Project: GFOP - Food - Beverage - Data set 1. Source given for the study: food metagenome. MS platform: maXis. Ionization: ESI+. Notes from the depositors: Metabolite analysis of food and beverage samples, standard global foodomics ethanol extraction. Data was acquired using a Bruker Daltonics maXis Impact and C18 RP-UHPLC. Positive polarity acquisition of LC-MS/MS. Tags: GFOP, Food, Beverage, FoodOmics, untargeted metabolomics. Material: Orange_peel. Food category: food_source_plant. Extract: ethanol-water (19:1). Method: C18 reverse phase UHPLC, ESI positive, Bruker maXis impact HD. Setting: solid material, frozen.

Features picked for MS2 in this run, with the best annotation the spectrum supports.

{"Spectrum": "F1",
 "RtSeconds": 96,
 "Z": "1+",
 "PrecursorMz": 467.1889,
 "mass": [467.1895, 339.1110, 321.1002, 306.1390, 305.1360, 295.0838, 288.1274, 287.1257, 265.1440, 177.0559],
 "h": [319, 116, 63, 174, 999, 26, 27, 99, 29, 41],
 "ann": ["C21H32NaO10+ precursor", "", "", "", "C15H22NaO5+", "", "", "C15H20NaO4+", "", ""]}
Result: C21H32NaO10+; most likely C21H32O10 as [M+Na]+. No structure assigned.

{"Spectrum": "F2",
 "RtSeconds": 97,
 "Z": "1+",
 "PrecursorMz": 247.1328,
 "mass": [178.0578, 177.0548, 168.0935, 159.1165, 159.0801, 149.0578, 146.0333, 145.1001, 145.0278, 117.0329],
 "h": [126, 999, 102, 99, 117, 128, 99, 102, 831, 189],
 "ann": ["", "C10H9O3+ loss of C5H10", "C13H12+•", "C12H15+ loss of C3H4O3", "C11H11O+ loss of C4H8O2", "", "", "C11H13+", "C9H5O2+", "C8H5O+"]}
Result: Composition C15H19O3+; not identified further.
Ranked candidates for C15H20O4 [M+H-H2O]+: pentyl 3-(4-hydroxy-3-methoxyphenyl)prop-2-enoate, CCCCCOC(=O)C=Cc1ccc(O)c(OC)c1 (0.06); CCC(C)COC(=O)C=Cc1ccc(O)c(OC)c1 (0.05); COc1cc(C=CC(=O)OCCC(C)C)ccc1O (0.05); other (0.84)

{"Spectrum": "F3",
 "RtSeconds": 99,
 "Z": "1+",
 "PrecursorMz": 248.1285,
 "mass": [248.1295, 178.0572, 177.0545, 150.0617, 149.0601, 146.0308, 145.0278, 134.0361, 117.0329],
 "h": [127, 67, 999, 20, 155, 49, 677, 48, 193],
 "ann": ["C14H18NO3+ precursor", "", "C10H9O3+ loss of C4H9N", "", "C9H9O2+ loss of C5H9NO", "", "C9H5O2+", "", "C8H5O+"]}
Result: Composition C14H18NO3+; not identified further. Likely class: Cinnamic acids and derivatives.

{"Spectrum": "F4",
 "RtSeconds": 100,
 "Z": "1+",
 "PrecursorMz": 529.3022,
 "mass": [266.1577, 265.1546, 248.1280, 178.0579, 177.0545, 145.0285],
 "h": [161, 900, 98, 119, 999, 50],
 "ann": ["", "C14H21N2O3+", "C14H18NO3+", "", "C10H9O3+", "C9H5O2+"]}
Result: Composition C28H41N4O6+; not identified further.

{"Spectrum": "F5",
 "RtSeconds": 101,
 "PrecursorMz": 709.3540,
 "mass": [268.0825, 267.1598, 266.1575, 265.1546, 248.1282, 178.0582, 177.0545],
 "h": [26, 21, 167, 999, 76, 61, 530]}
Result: Not annotated.

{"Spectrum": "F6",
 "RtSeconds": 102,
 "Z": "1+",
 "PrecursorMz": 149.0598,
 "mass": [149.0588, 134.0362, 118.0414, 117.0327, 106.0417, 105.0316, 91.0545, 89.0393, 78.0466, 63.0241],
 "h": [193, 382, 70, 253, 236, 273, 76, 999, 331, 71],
 "ann": ["C9H9O2+ precursor", "C8H6O2+•", "", "C8H5O+ loss of CH4O", "C7H6O+•", "", "C7H7+ loss of C2H2O2", "C7H5+ loss of C2H4O2", "C6H6+•", ""]}
Result: Composition C9H9O2+; not identified further.

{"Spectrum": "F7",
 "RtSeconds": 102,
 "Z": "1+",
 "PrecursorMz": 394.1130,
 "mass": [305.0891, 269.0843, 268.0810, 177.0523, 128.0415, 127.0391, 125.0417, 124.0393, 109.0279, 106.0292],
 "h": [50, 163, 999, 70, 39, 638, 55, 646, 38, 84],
 "ann": ["", "", "C12H14NO6+", "", "", "C6H7O3+", "", "C6H6NO2+", "", "C6H4NO+"]}
Result: C18H20NO9+; most likely C18H19NO9 as [M+H]+. No structure assigned.
Ranked candidates for C18H19NO9 [M+H]+: Cc1occc(=O)c1OC1OC(COC(=O)c2cccnc2)C(O)C(O)C1O (in silico) (0.23); other (0.77)

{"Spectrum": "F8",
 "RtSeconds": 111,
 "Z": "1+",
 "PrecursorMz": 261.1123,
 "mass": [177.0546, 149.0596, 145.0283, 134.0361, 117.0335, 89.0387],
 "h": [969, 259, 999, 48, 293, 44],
 "ann": ["C10H9O3+ loss of C5H8O", "C9H9O2+", "C9H5O2+", "", "C8H5O+", "C7H5+"]}
Result: Composition C15H17O4+; not identified further. Likely class: Cinnamic acids and derivatives.

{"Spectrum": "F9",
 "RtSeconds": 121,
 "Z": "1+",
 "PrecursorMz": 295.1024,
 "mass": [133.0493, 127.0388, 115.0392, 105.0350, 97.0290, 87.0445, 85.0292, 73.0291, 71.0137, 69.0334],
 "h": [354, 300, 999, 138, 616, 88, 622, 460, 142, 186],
 "ann": ["C5H9O4+", "C6H7O3+", "C5H7O3+", "", "C5H5O2+", "C4H7O2+", "C4H5O2+", "C3H5O2+", "C3H3O2+", "C4H5O+"]}
Result: Composition C11H19O9+; not identified further.

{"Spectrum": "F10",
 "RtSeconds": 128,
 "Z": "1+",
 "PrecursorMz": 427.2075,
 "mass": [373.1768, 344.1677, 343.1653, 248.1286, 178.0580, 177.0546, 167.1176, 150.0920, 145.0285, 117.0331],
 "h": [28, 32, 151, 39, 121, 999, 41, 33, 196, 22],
 "ann": ["", "", "C19H23N2O4+ loss of CH8O4", "", "", "C10H9O3+", "C9H15N2O+", "", "C9H5O2+", ""]}
Result: C20H31N2O8+; most likely C20H30N2O8 as [M+H]+. No structure assigned. Likely class: Cinnamic acids and derivatives.
Ranked candidates for C20H30N2O8 [M+H]+: COc1cc(C=CC(=O)NCCCCNCC(=O)C(O)C(O)C(O)CO)ccc1O (in silico) (0.21); other (0.79)

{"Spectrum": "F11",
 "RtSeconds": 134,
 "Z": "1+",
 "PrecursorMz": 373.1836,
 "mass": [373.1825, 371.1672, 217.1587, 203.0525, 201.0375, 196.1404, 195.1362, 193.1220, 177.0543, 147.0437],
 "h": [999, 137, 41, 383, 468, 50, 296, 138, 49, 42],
 "ann": ["C16H30NaO8+ precursor", "", "C15H21O+", "C6H12NaO6+", "C6H10NaO6+", "", "C10H20NaO2+", "C12H17O2+", "C10H9O3+", "C9H7O2+"]}
Result: C16H30NaO8+; most likely C16H30O8 as [M+Na]+. No structure assigned.

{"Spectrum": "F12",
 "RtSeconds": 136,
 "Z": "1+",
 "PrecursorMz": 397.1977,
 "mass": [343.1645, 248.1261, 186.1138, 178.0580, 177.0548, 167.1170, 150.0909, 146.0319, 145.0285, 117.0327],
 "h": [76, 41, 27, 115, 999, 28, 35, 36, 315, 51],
 "ann": ["", "", "", "", "C10H9O3+", "", "", "", "C9H5O2+", "C8H5O+"]}
Result: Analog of Feruloylputrescine (COc1cc(C=CC(=O)NCCCCN)ccc1O); mass difference +132.0423, +C5H8O4. That gives C19H28N2O7 ([M+H]+). The link is tentative.

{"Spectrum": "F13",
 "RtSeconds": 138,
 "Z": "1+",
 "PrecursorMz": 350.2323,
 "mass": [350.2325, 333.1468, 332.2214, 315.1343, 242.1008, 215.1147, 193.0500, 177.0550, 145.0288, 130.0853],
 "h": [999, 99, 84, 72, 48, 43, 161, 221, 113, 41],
 "ann": ["C20H32NO4+ precursor", "", "C20H30NO3+ loss of H2O", "", "", "", "C10H9O4+", "C10H9O3+", "C9H5O2+", "C6H12NO2+"]}
Result: Composition C20H32NO4+; not identified further.

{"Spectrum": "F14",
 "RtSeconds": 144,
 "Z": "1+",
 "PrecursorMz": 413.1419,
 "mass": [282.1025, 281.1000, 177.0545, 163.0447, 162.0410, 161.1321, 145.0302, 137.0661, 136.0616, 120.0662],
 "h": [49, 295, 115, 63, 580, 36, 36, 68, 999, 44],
 "ann": ["", "C10H13N6O4+", "", "", "C6H4N5O+", "", "", "", "C5H6N5+", "C4H10NO3+"]}
Result: Level 3: C15H20N6O8 | [M+H]+ | N6-Threonylcarbamoyladenosine or isomer | CC(O)C(NC(=O)Nc1ncnc2c1ncn2C1OC(CO)C(O)C1O)C(=O)O

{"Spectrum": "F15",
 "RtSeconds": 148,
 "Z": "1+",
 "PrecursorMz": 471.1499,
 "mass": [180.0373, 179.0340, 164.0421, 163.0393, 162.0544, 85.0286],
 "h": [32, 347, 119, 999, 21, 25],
 "ann": ["", "C9H7O4+", "", "C9H7O3+", "", ""]}
Result: Composition C21H27O12+; not identified further.

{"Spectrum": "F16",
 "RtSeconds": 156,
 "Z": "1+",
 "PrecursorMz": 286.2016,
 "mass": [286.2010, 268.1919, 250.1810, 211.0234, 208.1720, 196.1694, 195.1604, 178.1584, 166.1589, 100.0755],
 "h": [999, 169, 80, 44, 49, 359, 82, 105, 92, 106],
 "ann": ["C15H28NO4+ precursor", "", "C15H24NO2+ loss of 2 H2O", "", "", "C12H22NO+ loss of C3H6O3", "", "C12H20N+", "C11H20N+", "C5H10NO+"]}
Result: Composition C15H28NO4+; not identified further.

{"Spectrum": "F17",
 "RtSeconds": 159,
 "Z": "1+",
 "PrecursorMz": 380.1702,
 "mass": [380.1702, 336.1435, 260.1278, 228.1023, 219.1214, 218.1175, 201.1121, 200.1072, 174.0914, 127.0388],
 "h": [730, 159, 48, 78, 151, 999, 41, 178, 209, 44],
 "ann": ["C19H26NO7+ precursor", "C17H22NO6+ loss of C2H4O", "C15H18NO3+", "C14H14NO2+", "", "C13H16NO2+", "", "C13H14NO+", "C11H12NO+", "C6H7O3+"]}
Result: C19H26NO7+; most likely C19H25NO7 as [M+H]+. No structure assigned.

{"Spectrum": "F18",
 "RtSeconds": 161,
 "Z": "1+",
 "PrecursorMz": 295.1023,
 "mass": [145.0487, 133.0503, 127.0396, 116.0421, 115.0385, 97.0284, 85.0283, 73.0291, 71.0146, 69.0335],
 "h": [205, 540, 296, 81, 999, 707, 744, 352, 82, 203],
 "ann": ["C6H9O4+", "C5H9O4+", "C6H7O3+", "", "C5H7O3+", "C5H5O2+", "C4H5O2+", "C3H5O2+", "", "C4H5O+"]}
Result: Composition C11H19O9+; not identified further.

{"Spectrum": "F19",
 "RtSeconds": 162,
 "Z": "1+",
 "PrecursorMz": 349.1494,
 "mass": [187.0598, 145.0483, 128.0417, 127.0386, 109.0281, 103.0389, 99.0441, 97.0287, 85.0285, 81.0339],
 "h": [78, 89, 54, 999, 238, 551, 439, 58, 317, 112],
 "ann": ["C8H11O5+", "", "", "C6H7O3+", "C6H5O2+", "C4H7O3+", "C5H7O2+", "C5H5O2+", "C4H5O2+", "C5H5O+"]}
Result: Composition C15H25O9+; not identified further.
Ranked candidates for C15H26O10 [M+H-H2O]+: CC(C)OC1OC(COC(=O)CC(C)(O)CC(=O)O)C(O)C(O)C1O (0.30); CC(C)OC1OC(CO)C(OC(=O)CC(C)(O)CC(=O)O)C(O)C1O (0.07); other (0.63)

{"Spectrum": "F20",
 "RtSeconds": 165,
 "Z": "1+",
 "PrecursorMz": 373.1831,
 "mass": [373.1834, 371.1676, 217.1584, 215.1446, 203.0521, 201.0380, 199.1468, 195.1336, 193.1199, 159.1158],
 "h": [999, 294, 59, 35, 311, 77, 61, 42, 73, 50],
 "ann": ["C16H30NaO8+ precursor", "", "C15H21O+", "", "C6H12NaO6+", "", "", "", "C10H18NaO2+", "C12H15+"]}
Result: C16H30NaO8+; most likely C16H30O8 as [M+Na]+. No structure assigned.

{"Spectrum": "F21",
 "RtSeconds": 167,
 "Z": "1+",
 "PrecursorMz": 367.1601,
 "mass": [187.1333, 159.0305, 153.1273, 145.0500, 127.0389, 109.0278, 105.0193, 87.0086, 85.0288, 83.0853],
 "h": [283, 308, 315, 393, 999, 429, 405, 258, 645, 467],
 "ann": ["C10H19O3+", "", "C10H17O+", "C6H9O4+", "C6H7O3+", "C6H5O2+", "", "C3H3O3+", "C4H5O2+", "C6H11+"]}
Result: C15H27O10+; most likely C15H26O10 as [M+H]+. No structure assigned. Likely class: Fatty Acyls.

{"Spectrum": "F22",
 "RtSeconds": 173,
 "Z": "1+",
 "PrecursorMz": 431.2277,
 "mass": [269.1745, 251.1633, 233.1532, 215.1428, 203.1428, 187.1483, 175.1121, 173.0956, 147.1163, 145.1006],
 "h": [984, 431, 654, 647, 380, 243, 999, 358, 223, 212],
 "ann": ["C15H25O4+", "C15H23O3+", "C15H21O2+", "C15H19O+", "C14H19O+", "C14H19+", "C12H15O+", "C12H13O+", "C11H15+", "C11H13+"]}
Result: C21H35O9+; most likely C21H34O9 as [M+H]+. No structure assigned.

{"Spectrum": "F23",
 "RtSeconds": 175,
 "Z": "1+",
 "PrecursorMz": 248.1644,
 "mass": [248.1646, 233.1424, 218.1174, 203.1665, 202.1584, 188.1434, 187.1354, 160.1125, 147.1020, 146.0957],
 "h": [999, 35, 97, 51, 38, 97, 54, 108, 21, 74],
 "ann": ["C15H22NO2+ precursor", "", "C13H16NO2+ loss of C2H6", "C14H21N+•", "C14H20N+ loss of CH2O2", "C13H18N+ loss of C2H4O2", "C13H17N+•", "C11H14N+ loss of C4H8O2", "", "C10H12N+"]}
Result: C15H22NO2+; most likely C15H21NO2 as [M+H]+. No structure assigned.

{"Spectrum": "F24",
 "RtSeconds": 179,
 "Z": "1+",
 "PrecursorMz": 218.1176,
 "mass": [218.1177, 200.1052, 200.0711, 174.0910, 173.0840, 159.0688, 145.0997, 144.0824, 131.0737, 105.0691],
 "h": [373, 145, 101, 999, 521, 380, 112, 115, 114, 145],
 "ann": ["C13H16NO2+ precursor", "", "", "C11H12NO+ loss of C2H4O", "C11H11NO+•", "C10H9NO+•", "", "", "C9H9N+•", "C8H9+"]}
Result: C13H16NO2+; most likely C13H15NO2 as [M+H]+. No structure assigned.
Ranked candidates for C13H15NO2 [M+H]+: CC(O)Cc1cc(=O)c2ccccc2n1C (in silico) (0.16); other (0.84)

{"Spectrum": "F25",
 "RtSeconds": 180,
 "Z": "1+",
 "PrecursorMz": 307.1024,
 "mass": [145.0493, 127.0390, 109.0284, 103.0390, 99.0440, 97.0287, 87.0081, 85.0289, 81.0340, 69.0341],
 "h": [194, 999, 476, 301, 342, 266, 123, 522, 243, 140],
 "ann": ["C6H9O4+", "C6H7O3+", "C6H5O2+", "C4H7O3+", "C5H7O2+", "C5H5O2+", "C3H3O3+", "C4H5O2+", "C5H5O+", "C4H5O+"]}
Result: Composition C12H19O9+; not identified further.

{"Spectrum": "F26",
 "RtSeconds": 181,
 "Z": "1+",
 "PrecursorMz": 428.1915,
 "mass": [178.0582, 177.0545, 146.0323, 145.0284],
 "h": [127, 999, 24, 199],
 "ann": ["", "C10H9O3+", "", "C9H5O2+"]}
Result: Composition C20H30NO9+; not identified further.

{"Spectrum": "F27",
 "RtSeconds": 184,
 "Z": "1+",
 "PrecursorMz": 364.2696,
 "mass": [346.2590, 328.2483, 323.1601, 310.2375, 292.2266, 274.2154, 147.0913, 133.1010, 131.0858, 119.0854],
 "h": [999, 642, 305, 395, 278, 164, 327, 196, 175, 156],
 "ann": ["C18H36NO5+ loss of H2O", "C18H34NO4+ loss of 2 H2O", "", "C18H32NO3+ loss of 3 H2O", "C18H30NO2+ loss of H8O4", "", "", "C10H13+", "C10H11+", "C9H11+"]}
Result: C18H38NO6+; most likely C18H37NO6 as [M+H]+. No structure assigned.
Ranked candidates for C18H37NO6 [M+H]+: OCCCC(O)CCCCCCCCC(O)C1NC(CO)C(O)C1O (0.23); OCCCC(O)C(O)CCCCCCCCC1NC(CO)C(O)C1O (0.03); OCCCCC(O)CCC(O)CCCCCC1NC(CO)C(O)C1O (in silico) (0.03); OCCCCC(O)CCCCCCCC(O)C1NC(CO)C(O)C1O (in silico) (0.03); other (0.68)

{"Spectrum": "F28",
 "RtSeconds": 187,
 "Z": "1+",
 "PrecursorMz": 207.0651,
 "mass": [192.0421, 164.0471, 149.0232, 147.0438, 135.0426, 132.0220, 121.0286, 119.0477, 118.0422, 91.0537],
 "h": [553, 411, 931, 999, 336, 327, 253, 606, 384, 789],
 "ann": ["C10H8O4+•", "C9H8O3+•", "C8H5O3+ loss of C3H6O", "C9H7O2+ loss of C2H4O2", "", "", "C7H5O2+ loss of C4H6O2", "", "C8H6O+•", "C7H7+"]}
Result: Composition C11H11O4+; not identified further. Another ion of the same compound would help confirm this.

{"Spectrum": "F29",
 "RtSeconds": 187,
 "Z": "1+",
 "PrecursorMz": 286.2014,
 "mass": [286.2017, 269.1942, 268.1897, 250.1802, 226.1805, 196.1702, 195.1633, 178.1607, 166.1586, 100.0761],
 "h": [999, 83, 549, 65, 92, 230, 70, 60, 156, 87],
 "ann": ["C15H28NO4+ precursor", "", "C15H26NO3+ loss of H2O", "C15H24NO2+ loss of 2 H2O", "C13H24NO2+ loss of C2H4O2", "C12H22NO+ loss of C3H6O3", "", "", "C11H20N+", "C5H10NO+"]}
Result: Composition C15H28NO4+; not identified further.

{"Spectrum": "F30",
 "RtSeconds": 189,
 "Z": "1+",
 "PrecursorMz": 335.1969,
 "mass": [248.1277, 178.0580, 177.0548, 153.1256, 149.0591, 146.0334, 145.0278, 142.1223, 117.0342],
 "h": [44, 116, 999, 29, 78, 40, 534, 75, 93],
 "ann": ["C14H18NO3+ loss of C4H9NO", "", "C10H9O3+", "", "C9H9O2+", "", "C9H5O2+", "C8H16NO+", "C8H5O+"]}
Result: C18H27N2O4+; most likely C18H26N2O4 as [M+H]+. No structure assigned.
Ranked candidates for C18H26N2O4 [M+H]+: COc1cc(C=CC(=O)NCCCCNC(=O)C(C)C)ccc1O (in silico) (0.13); COc1cc(C=CC(=O)NCCCCN2CCOCC2)ccc1O (in silico) (0.04); other (0.83)

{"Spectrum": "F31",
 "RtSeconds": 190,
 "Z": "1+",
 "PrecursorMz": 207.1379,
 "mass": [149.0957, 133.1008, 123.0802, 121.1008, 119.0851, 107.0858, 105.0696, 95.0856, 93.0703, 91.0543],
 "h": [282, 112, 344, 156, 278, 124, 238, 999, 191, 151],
 "ann": ["C10H13O+ loss of C3H6O", "C10H13+ loss of C3H6O2", "C8H11O+ loss of C5H8O", "C9H13+ loss of C4H6O2", "C9H11+ loss of C4H8O2", "C8H11+", "C8H9+", "C7H11+", "C7H9+", "C7H7+"]}
Result: Composition C13H19O2+; not identified further.

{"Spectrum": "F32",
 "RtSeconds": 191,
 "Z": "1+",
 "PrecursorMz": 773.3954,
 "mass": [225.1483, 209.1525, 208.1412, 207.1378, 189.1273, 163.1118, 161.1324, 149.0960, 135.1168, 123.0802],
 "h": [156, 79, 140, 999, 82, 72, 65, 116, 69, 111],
 "ann": ["C13H21O3+", "", "", "C13H19O2+", "C13H17O+", "C11H15O+", "C12H17+", "C10H13O+", "C10H15+", "C8H11O+"]}
Result: Composition C38H61O16+; not identified further.
Ranked candidates for C19H30O8 [2M+H]+: CC1=C(C=CC(C)O)C(C)(C)CC(OC2OC(CO)C(O)C(O)C2O)C1=O (in silico) (0.13); Apocynoside I, CC(O)C=CC1C(COC2OC(CO)C(O)C(O)C2O)=CC(=O)CC1(C)C (0.05); CC1=CC(=O)CC(C)(C)C1=CC(O)C(C)OC1OC(CO)C(O)C(O)C1O (0.04); CC1=C(C=CC(C)OC2OC(CO)C(O)C(O)C2O)C(C)(C)CC(O)C1=O (0.04); other (0.74)

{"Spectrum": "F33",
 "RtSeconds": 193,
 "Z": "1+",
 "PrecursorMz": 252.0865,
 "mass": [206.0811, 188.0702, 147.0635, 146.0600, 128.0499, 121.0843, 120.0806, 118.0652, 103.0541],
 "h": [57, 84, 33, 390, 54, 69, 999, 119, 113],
 "ann": ["C11H12NO3+ loss of CH2O2", "C11H10NO2+ loss of CH2O2 + H2O", "", "C9H8NO+", "C9H6N+", "", "C8H10N+", "C8H8N+", "C8H7+"]}
Result: Composition C12H14NO5+; not identified further.

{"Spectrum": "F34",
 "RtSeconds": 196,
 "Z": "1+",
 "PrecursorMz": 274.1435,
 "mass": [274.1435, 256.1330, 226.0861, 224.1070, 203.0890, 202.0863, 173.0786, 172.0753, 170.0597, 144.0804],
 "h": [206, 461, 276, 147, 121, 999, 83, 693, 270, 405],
 "ann": ["C16H20NO3+ precursor", "C16H18NO2+ loss of H2O", "C14H12NO2+ loss of C2H8O", "C15H14NO+ loss of CH6O2", "", "C12H12NO2+ loss of C4H8O", "", "C11H10NO+", "C11H8NO+", "C10H10N+"]}
Result: C16H20NO3+; most likely C16H19NO3 as [M+H]+. No structure assigned.
Ranked candidates: COc1c(CC2OC2(C)C)c(=O)n(C)c2ccccc12 as [M+H]+ (0.14); Edulinine, COc1c(CC(O)C(C)(C)O)c(=O)n(C)c2ccccc12 as [M+H-H2O]+ (0.11); Orijanone, COc1c(CC(=O)C(C)C)c(=O)n(C)c2ccccc12 as [M+H]+ (0.11); COc1c2c(nc3c(C)cccc13)OC(C(C)(C)O)C2 as [M+H]+ (in silico) (0.06); other (0.58)

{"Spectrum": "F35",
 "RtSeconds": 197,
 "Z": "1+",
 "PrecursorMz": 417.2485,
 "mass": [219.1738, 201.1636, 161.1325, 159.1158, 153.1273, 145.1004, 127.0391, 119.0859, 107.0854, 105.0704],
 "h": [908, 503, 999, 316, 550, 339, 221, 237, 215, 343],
 "ann": ["C15H23O+", "C15H21+", "C12H17+", "C12H15+", "C10H17O+", "C11H13+", "C6H7O3+", "C9H11+", "C8H11+", "C8H9+"]}
Result: C21H37O8+; most likely C21H36O8 as [M+H]+. No structure assigned.

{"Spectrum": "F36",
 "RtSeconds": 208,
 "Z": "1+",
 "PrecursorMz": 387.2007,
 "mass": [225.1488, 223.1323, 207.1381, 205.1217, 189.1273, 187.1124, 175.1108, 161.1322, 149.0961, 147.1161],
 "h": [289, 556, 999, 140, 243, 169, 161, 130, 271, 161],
 "ann": ["C13H21O3+", "C13H19O3+", "C13H19O2+", "C13H17O2+", "C13H17O+", "C13H15O+", "C12H15O+", "C12H17+", "C10H13O+", "C11H15+"]}
Result: C19H31O8+; most likely C19H30O8 as [M+H]+. No structure assigned.

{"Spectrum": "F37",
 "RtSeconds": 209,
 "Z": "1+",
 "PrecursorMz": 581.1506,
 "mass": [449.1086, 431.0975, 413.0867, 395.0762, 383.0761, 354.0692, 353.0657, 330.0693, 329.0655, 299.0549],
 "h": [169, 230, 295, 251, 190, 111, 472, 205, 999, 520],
 "ann": ["C21H21O11+", "C21H19O10+", "C21H17O9+", "", "C20H15O8+", "", "C19H13O7+", "", "C17H13O7+", "C16H11O6+"]}
Result: Composition C26H29O15+; not identified further.

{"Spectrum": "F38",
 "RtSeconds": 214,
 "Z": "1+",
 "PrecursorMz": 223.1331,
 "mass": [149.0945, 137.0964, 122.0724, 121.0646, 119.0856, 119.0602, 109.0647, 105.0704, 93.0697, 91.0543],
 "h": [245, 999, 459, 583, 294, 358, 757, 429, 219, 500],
 "ann": ["", "C9H13O+ loss of C4H6O2", "C8H10O+•", "C8H9O+", "C9H11+", "", "C7H9O+", "C8H9+", "C7H9+", "C7H7+"]}
Result: Composition C13H19O3+; not identified further.
